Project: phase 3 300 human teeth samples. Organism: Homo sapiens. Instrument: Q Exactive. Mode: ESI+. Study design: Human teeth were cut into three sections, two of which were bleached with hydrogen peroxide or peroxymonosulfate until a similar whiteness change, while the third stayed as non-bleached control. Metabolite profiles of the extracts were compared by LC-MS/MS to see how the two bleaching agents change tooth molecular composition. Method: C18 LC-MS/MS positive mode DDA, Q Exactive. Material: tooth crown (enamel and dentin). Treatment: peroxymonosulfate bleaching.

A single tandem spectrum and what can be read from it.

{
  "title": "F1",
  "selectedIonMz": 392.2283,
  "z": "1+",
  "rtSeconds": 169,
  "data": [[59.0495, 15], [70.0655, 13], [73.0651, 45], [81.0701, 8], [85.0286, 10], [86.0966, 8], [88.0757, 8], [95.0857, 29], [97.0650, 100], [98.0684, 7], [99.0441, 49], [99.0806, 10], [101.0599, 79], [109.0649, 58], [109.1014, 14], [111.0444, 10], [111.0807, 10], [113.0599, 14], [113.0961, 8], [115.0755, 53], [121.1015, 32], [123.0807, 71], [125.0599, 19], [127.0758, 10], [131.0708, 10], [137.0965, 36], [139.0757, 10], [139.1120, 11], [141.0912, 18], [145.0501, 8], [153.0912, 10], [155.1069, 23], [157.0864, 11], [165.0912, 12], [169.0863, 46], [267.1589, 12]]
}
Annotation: Best ion formula, uncertain: C18H34NO8+.
Peak assignments: 59.0495: C3H7O+; 73.0651: C4H9O+; 81.0701: C6H9+; 85.0286: C4H5O2+; 95.0857: C7H11+; 97.0650: C6H9O+; 99.0441: C5H7O2+; 99.0806: C6H11O+; 101.0599: C5H9O2+; 109.0649: C7H9O+; 109.1014: C8H13+; 111.0444: C6H7O2+; 111.0807: C7H11O+; 113.0599: C6H9O2+; 113.0961: C7H13O+; 115.0755: C6H11O2+; 121.1015: C9H13+; 125.0599: C7H9O2+; 127.0758: C7H11O2+; 131.0708: C6H11O3+; 137.0965: C9H13O+; 139.0757: C8H11O2+; 139.1120: C9H15O+; 141.0912: C8H13O2+; 145.0501: C6H9O4+; 153.0912: C9H13O2+; 155.1069: C9H15O2+; 157.0864: C8H13O3+; 165.0912: C10H13O2+; 169.0863: C9H13O3+; 267.1589: C15H23O4+
